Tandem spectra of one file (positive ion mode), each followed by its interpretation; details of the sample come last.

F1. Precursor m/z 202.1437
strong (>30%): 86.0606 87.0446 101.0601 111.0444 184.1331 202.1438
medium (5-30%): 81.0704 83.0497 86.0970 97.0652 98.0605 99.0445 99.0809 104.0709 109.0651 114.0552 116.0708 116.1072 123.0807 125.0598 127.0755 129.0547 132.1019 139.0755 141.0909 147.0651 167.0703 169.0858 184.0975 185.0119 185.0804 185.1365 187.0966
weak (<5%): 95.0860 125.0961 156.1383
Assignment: C10H20NO3+; most likely C10H19NO3 as [M+H]+. No structure assigned. Retention time: 53 s.
Peak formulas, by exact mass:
m/z 202.1438 C10H20NO3+ (precursor)
m/z 184.1331 C10H18NO2+ (loss of H2O)
m/z 156.1383 C9H18NO+ (loss of CH2O2)
m/z 141.0909 C8H13O2+ (loss of C2H7NO)
m/z 139.0755 C8H11O2+ (loss of C2H9NO)
m/z 132.1019 C6H14NO2+ (loss of C4H6O)
m/z 129.0547 C6H9O3+ (loss of C4H11N)
m/z 127.0755 C7H11O2+ (loss of C3H9NO)
m/z 125.0961 C8H13O+ (loss of C2H7NO2)
m/z 125.0598 C7H9O2+ (loss of C3H11NO)
m/z 123.0807 C8H11O+ (loss of C2H9NO2)
m/z 116.1072 C6H14NO+ (loss of C4H6O2)
m/z 116.0708 C5H10NO2+ (loss of C5H10O)
m/z 114.0552 C5H8NO2+ (loss of C5H12O)
m/z 111.0444 C6H7O2+ (loss of C4H13NO)
m/z 109.0651 C7H9O+ (loss of C3H11NO2)
m/z 104.0709 C4H10NO2+ (loss of C6H10O)
m/z 101.0601 C5H9O2+
m/z 99.0809 C6H11O+
m/z 99.0445 C5H7O2+
m/z 98.0605 C5H8NO+
m/z 97.0652 C6H9O+
m/z 95.0860 C7H11+
m/z 87.0446 C4H7O2+
m/z 86.0970 C5H12N+
m/z 86.0606 C4H8NO+
m/z 83.0497 C5H7O+
m/z 81.0704 C6H9+

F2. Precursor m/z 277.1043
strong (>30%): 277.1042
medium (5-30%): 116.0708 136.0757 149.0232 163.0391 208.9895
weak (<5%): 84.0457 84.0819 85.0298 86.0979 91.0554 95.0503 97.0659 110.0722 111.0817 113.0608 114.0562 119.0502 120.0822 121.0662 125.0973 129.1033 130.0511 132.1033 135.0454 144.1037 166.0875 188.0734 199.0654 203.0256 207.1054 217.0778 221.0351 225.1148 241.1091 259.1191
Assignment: Unassigned. Retention time: 56 s.

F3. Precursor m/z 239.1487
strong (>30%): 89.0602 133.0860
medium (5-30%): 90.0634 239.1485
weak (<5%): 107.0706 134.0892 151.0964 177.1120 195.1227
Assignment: The ion is C10H23O6+. Likely class: Organooxygen compounds. Possibly formed in the source. Retention time: 61 s.
Peak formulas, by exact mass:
m/z 239.1485 C10H23O6+ (precursor)
m/z 177.1120 C8H17O4+ (loss of C2H6O2)
m/z 133.0860 C6H13O3+
m/z 89.0602 C4H9O2+

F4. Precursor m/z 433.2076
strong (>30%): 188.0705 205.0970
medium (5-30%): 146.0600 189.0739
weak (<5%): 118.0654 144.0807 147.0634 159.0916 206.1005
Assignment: C21H29N4O6+; most likely C21H28N4O6 as [M+H]+. No structure assigned. Retention time: 61 s.
Peak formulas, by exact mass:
m/z 205.0970 C11H13N2O2+
m/z 188.0705 C11H10NO2+
m/z 146.0600 C9H8NO+

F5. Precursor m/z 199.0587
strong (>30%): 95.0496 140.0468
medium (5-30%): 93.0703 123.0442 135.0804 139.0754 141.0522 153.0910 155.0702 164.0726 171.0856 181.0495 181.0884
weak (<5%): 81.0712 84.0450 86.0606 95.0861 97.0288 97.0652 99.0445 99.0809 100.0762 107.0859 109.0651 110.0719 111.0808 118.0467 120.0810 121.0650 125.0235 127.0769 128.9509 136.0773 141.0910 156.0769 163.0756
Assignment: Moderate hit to Syringic acid, COc1cc(C(=O)O)cc(OC)c1O; C9H10O5 as [M+H]+. The formula is firmer than the structure. Belongs to Benzenoids > Benzene and substituted derivatives. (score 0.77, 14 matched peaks). Retention time: 61 s.
Peak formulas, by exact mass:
m/z 181.0495 C9H9O4+ (loss of H2O)
m/z 155.0702 C8H11O3+ (loss of CO2)
m/z 140.0468 C7H8O3+•
m/z 125.0235 C6H5O3+ (loss of C3H6O2)
m/z 123.0442 C7H7O2+ (loss of C2H4O3)
m/z 121.0650 C8H9O+ (loss of CH2O4)
m/z 97.0652 C6H9O+
m/z 97.0288 C5H5O2+
m/z 95.0496 C6H7O+

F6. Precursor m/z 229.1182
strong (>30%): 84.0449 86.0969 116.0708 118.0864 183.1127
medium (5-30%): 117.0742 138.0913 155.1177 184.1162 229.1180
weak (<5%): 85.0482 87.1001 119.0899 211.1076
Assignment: Formula C10H16N2O4, ion [M+H]+. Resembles Pyroglutamylvaline (CC(C)C(NC(=O)C1CCC(=O)N1)C(=O)O) but not peak for peak; possibly an isomer. Compound class: Carboxylic acids and derivatives. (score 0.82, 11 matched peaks). Retention time: 63 s.
Peak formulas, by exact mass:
m/z 229.1180 C10H17N2O4+ (precursor)
m/z 211.1076 C10H15N2O3+ (loss of H2O)
m/z 183.1127 C9H15N2O2+ (loss of CH2O2)
m/z 155.1177 C8H15N2O+ (loss of C2H2O3)
m/z 138.0913 C8H12NO+ (loss of C2H5NO3)
m/z 118.0864 C5H12NO2+
m/z 116.0708 C5H10NO2+
m/z 86.0969 C5H12N+
m/z 84.0449 C4H6NO+

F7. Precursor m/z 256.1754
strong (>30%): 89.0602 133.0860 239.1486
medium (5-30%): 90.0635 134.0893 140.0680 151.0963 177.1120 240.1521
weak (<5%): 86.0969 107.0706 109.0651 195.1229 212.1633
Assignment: [M+NH4]+ of C10H22O6: pentaethylene glycol, OCCOCCOCCOCCOCCO. Likely class: Organooxygen compounds. Retention time: 63 s.
Ranked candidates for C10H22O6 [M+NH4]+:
pentaethylene glycol, OCCOCCOCCOCCOCCO (0.90)
not listed (0.10)
Peak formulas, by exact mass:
m/z 239.1486 C10H23O6+ (loss of NH3)
m/z 195.1229 C8H19O5+ (piece *OCCOCCOCCOCCO)
m/z 177.1120 C8H17O4+ (piece *CCOCCOCCOCCO)
m/z 151.0963 C6H15O4+ (piece *OCCOCCOCCO)
m/z 133.0860 C6H13O3+ (piece *CCOCCOCCO)
m/z 89.0602 C4H9O2+ (piece *CCOCCO)

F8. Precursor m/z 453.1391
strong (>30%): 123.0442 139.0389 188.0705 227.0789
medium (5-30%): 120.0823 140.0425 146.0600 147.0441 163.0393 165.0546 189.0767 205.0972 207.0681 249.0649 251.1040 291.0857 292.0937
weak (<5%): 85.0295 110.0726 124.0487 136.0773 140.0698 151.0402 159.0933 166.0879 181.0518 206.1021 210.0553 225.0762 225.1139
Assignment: C21H25O11+; most likely C21H24O11 as [M+H]+. No structure assigned. Likely class: Flavonoids. Retention time: 63 s.
Ranked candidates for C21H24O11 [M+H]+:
Catechin 7-O-glucopyranoside, OCC1OC(Oc2cc(O)c3c(c2)OC(c2ccc(O)c(O)c2)C(O)C3)C(O)C(O)C1O (0.50)
Catechin-5-O-glucoside, OCC1OC(Oc2cc(O)cc3c2CC(O)C(c2ccc(O)c(O)c2)O3)C(O)C(O)C1O (0.17)
Catechin 4'-O-glucopyranoside, OCC1OC(Oc2ccc(C3Oc4cc(O)cc(O)c4CC3O)cc2O)C(O)C(O)C1O (0.07)
Catechin 3'-glucoside, OCC1OC(Oc2cc(C3Oc4cc(O)cc(O)c4CC3O)ccc2O)C(O)C(O)C1O (0.05)
not listed (0.21)
Peak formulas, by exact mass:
m/z 291.0857 C15H15O6+
m/z 225.0762 C11H13O5+
m/z 165.0546 C9H9O3+
m/z 163.0393 C9H7O3+
m/z 147.0441 C9H7O2+
m/z 139.0389 C7H7O3+
m/z 123.0442 C7H7O2+

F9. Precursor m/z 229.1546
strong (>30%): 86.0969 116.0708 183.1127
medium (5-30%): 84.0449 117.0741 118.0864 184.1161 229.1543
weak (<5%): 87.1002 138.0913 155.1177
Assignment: C11H21N2O3+; most likely C11H20N2O3 as [M+H]+. No structure assigned. Likely class: Carboxylic acids and derivatives. Retention time: 65 s.
Ranked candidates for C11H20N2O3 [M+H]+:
Leucylproline, CC(C)CC(N)C(=O)N1CCCC1C(=O)O (0.07)
H-Ile-Pro-OH, CCC(C)C(N)C(=O)N1CCCC1C(=O)O (0.04)
not listed (0.89)
Peak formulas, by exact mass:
m/z 229.1543 C11H21N2O3+ (precursor)
m/z 183.1127 C9H15N2O2+ (loss of C2H6O)
m/z 118.0864 C5H12NO2+
m/z 116.0708 C5H10NO2+
m/z 86.0969 C5H12N+
m/z 84.0449 C4H6NO+

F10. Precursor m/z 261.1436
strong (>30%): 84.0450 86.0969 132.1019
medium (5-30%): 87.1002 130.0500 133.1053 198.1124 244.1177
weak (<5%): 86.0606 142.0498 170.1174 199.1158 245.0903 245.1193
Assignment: Level 2: gamma-Glutamylleucine | C11H20N2O5 | [M+H]+ | CC(C)CC(NC(=O)CCC(N)C(=O)O)C(=O)O Isomers are not excluded. Compound class: Organic acids and derivatives > Carboxylic acids and derivatives. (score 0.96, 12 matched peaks). Retention time: 67 s.
Peak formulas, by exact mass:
m/z 244.1177 C11H18NO5+ (loss of NH3)
m/z 198.1124 C10H16NO3+ (loss of CH5NO2)
m/z 170.1174 C9H16NO2+ (loss of C2H5NO3)
m/z 142.0498 C6H8NO3+
m/z 132.1019 C6H14NO2+
m/z 130.0500 C5H8NO3+
m/z 86.0969 C5H12N+
m/z 86.0606 C4H8NO+
m/z 84.0450 C4H6NO+

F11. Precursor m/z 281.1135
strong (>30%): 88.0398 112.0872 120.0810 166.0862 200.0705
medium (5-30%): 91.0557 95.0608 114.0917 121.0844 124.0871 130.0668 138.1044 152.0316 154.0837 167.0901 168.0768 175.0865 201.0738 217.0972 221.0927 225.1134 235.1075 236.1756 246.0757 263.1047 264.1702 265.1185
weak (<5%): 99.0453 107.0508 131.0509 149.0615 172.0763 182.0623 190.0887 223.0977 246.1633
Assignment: [M+H]+ of C13H16N2O5: Asp-Phe, NC(CC(=O)O)C(=O)NC(Cc1ccccc1)C(=O)O, or an isomer much like it. Likely class: Carboxylic acids and derivatives. Retention time: 67 s.
Ranked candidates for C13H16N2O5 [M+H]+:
Asp-Phe, NC(CC(=O)O)C(=O)NC(Cc1ccccc1)C(=O)O (0.92)
not listed (0.08)
Peak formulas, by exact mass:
m/z 246.0757 C13H12NO4+ (loss of H2O + NH3)
m/z 235.1075 C12H15N2O3+ (loss of CH2O2)
m/z 225.1134 C12H17O4+ (loss of CN2O)
m/z 221.0927 C11H13N2O3+ (loss of C2H4O2)
m/z 217.0972 C12H13N2O2+ (loss of CH2O2 + H2O)
m/z 200.0705 C12H10NO2+ (loss of CH7NO3)
m/z 175.0865 C10H11N2O+
m/z 172.0763 C11H10NO+
m/z 166.0862 C9H12NO2+
m/z 120.0810 C8H10N+
m/z 95.0608 C5H7N2+
m/z 88.0398 C3H6NO2+

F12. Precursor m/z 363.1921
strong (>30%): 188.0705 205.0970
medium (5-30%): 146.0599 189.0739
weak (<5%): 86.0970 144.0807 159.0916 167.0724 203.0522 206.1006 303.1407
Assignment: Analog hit: Trp-C7:0 | CCCCCCC(=O)NC(Cc1c[nH]c2ccccc12)C(=O)O | [M+H]+ | delta +46.0055 | +CH2O2. That gives C19H26N2O5 ([M+H]+). The formula is firmer than the structure. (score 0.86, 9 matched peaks). Retention time: 68 s.
Peak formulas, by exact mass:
m/z 205.0970 C11H13N2O2+
m/z 188.0705 C11H10NO2+
m/z 159.0916 C10H11N2+
m/z 146.0599 C9H8NO+
m/z 144.0807 C10H10N+

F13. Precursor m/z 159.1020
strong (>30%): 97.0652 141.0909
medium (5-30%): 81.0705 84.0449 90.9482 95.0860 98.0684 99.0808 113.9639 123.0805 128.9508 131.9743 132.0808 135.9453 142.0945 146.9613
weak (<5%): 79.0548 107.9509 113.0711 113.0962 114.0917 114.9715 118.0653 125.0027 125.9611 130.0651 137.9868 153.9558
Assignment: C8H15O3+; most likely C8H14O3 as [M+H]+. No structure assigned. Retention time: 71 s.
Peak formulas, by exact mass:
m/z 141.0909 C8H13O2+ (loss of H2O)
m/z 123.0805 C8H11O+ (loss of 2 H2O)
m/z 99.0808 C6H11O+ (loss of C2H4O2)
m/z 97.0652 C6H9O+ (loss of C2H6O2)
m/z 95.0860 C7H11+ (loss of CH2O2 + H2O)
m/z 81.0705 C6H9+ (loss of C2H6O3)

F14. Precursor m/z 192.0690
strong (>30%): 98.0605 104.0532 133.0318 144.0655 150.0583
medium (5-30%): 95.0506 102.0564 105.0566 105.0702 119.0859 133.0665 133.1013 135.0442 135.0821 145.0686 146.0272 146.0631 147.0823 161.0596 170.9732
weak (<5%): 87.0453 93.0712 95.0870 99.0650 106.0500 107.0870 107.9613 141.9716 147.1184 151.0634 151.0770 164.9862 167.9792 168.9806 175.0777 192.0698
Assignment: Level 3: C7H13NO3S | [M+H]+ | N-acetyl-dl-methionine or isomer | CSCCC(NC(C)=O)C(=O)O Could also be CCCC(=O)NC(CS)C(=O)O. (Organic acids and derivatives / Carboxylic acids and derivatives). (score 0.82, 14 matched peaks). Retention time: 73 s.
Peak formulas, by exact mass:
m/z 192.0698 C7H14NO3S+ (precursor)
m/z 150.0583 C5H12NO2S+ (loss of C2H2O)
m/z 146.0631 C6H12NOS+ (loss of CH2O2)
m/z 144.0655 C6H10NO3+ (loss of CH4S)
m/z 133.0318 C5H9O2S+ (loss of C2H5NO)
m/z 104.0532 C4H10NS+ (loss of C3H4O3)
m/z 98.0605 C5H8NO+ (loss of C2H6O2S)

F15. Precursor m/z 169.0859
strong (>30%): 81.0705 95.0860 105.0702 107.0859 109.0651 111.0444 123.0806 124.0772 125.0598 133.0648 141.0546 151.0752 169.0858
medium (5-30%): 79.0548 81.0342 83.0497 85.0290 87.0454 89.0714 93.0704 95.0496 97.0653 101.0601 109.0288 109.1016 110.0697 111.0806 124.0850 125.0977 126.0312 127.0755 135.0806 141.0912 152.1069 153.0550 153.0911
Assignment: The ion is C9H13O3+. Retention time: 74 s.
Peak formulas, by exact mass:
m/z 169.0858 C9H13O3+ (precursor)
m/z 153.0550 C8H9O3+ (loss of CH4)
m/z 151.0752 C9H11O2+ (loss of H2O)
m/z 141.0912 C8H13O2+ (loss of CO)
m/z 141.0546 C7H9O3+ (loss of C2H4)
m/z 133.0648 C9H9O+ (loss of 2 H2O)
m/z 127.0755 C7H11O2+ (loss of C2H2O)
m/z 126.0312 C6H6O3+•
m/z 125.0598 C7H9O2+ (loss of C2H4O)
m/z 123.0806 C8H11O+ (loss of CH2O2)
m/z 111.0806 C7H11O+ (loss of C2H2O2)
m/z 111.0444 C6H7O2+ (loss of C3H6O)
m/z 109.0651 C7H9O+ (loss of C2H4O2)
m/z 109.0288 C6H5O2+ (loss of C3H8O)
m/z 107.0859 C8H11+ (loss of CH2O3)
m/z 105.0702 C8H9+ (loss of CH2O2 + H2O)
m/z 101.0601 C5H9O2+ (loss of C4H4O)
m/z 97.0653 C6H9O+ (loss of C3H4O2)
m/z 95.0860 C7H11+ (loss of C2H2O3)
m/z 95.0496 C6H7O+ (loss of C3H6O2)
m/z 93.0704 C7H9+ (loss of C2H4O3)
m/z 85.0290 C4H5O2+ (loss of C5H8O)
m/z 83.0497 C5H7O+ (loss of C4H6O2)
m/z 81.0705 C6H9+ (loss of C3H4O3)
m/z 81.0342 C5H5O+ (loss of C4H8O2)
m/z 79.0548 C6H7+ (loss of C3H6O3)

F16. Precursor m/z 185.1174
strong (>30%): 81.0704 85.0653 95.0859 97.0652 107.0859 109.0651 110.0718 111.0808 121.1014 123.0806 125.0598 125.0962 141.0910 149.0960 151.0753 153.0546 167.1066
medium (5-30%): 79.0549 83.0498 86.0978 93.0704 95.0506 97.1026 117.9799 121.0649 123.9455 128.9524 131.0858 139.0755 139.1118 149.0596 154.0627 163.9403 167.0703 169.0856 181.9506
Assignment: Formula only (level 4): ion C10H17O3+; adduct uncertain. Retention time: 77 s.
Peak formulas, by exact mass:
m/z 169.0856 C9H13O3+ (loss of CH4)
m/z 167.1066 C10H15O2+ (loss of H2O)
m/z 151.0753 C9H11O2+ (loss of CH6O)
m/z 149.0960 C10H13O+ (loss of 2 H2O)
m/z 141.0910 C8H13O2+ (loss of C2H4O)
m/z 139.1118 C9H15O+ (loss of CH2O2)
m/z 139.0755 C8H11O2+ (loss of C2H6O)
m/z 131.0858 C10H11+ (loss of 3 H2O)
m/z 125.0962 C8H13O+ (loss of C2H4O2)
m/z 125.0598 C7H9O2+ (loss of C3H8O)
m/z 123.0806 C8H11O+ (loss of C2H6O2)
m/z 121.1014 C9H13+ (loss of CH2O2 + H2O)
m/z 121.0649 C8H9O+ (loss of C2H8O2)
m/z 111.0808 C7H11O+ (loss of C3H6O2)
m/z 109.0651 C7H9O+ (loss of C3H8O2)
m/z 107.0859 C8H11+ (loss of C2H6O3)
m/z 97.0652 C6H9O+ (loss of C4H8O2)
m/z 95.0859 C7H11+ (loss of C3H6O3)
m/z 93.0704 C7H9+ (loss of C3H8O3)
m/z 85.0653 C5H9O+
m/z 83.0498 C5H7O+
m/z 81.0704 C6H9+
m/z 79.0549 C6H7+

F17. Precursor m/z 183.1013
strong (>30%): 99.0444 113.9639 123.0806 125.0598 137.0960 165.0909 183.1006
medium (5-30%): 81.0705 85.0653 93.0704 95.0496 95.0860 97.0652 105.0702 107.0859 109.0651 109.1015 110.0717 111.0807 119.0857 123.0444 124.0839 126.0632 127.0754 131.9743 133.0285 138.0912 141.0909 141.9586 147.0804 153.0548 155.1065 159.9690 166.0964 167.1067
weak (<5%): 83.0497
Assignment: The ion is C10H15O3+. Retention time: 81 s.
Peak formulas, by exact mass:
m/z 183.1006 C10H15O3+ (precursor)
m/z 165.0909 C10H13O2+ (loss of H2O)
m/z 155.1065 C9H15O2+ (loss of CO)
m/z 153.0548 C8H9O3+ (loss of C2H6)
m/z 147.0804 C10H11O+ (loss of 2 H2O)
m/z 141.0909 C8H13O2+ (loss of C2H2O)
m/z 137.0960 C9H13O+ (loss of CH2O2)
m/z 127.0754 C7H11O2+ (loss of C3H4O)
m/z 125.0598 C7H9O2+ (loss of C3H6O)
m/z 123.0806 C8H11O+ (loss of C2H4O2)
m/z 123.0444 C7H7O2+ (loss of C3H8O)
m/z 119.0857 C9H11+ (loss of CH2O2 + H2O)
m/z 111.0807 C7H11O+ (loss of C3H4O2)
m/z 109.1015 C8H13+ (loss of C2H2O3)
m/z 109.0651 C7H9O+ (loss of C3H6O2)
m/z 107.0859 C8H11+ (loss of C2H4O3)
m/z 105.0702 C8H9+ (loss of C2H6O3)
m/z 99.0444 C5H7O2+ (loss of C5H8O)
m/z 97.0652 C6H9O+ (loss of C4H6O2)
m/z 95.0860 C7H11+ (loss of C3H4O3)
m/z 95.0496 C6H7O+ (loss of C4H8O2)
m/z 93.0704 C7H9+ (loss of C3H6O3)
m/z 85.0653 C5H9O+ (loss of C5H6O2)
m/z 83.0497 C5H7O+
m/z 81.0705 C6H9+

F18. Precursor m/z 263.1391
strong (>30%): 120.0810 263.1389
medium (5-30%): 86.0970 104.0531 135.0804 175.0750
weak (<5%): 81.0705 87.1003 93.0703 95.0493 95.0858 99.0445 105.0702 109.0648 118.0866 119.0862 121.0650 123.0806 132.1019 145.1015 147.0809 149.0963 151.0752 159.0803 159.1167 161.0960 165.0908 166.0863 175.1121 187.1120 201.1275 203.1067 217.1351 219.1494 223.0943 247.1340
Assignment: Tentative composition C14H19N2O3+. Likely class: Carboxylic acids and derivatives. Retention time: 84 s.
Peak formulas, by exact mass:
m/z 263.1389 C14H19N2O3+ (precursor)
m/z 203.1067 C13H15O2+ (loss of CH4N2O)
m/z 187.1120 C13H15O+ (loss of CH4N2O2)
m/z 175.0750 C11H11O2+ (loss of C3H8N2O)
m/z 165.0908 C10H13O2+ (loss of C4H6N2O)
m/z 147.0809 C10H11O+
m/z 135.0804 C9H11O+
m/z 120.0810 C8H10N+
m/z 86.0970 C5H12N+

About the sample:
Source: Homo sapiens
MS platform: Q Exactive
Run details: material: skin swab
Title: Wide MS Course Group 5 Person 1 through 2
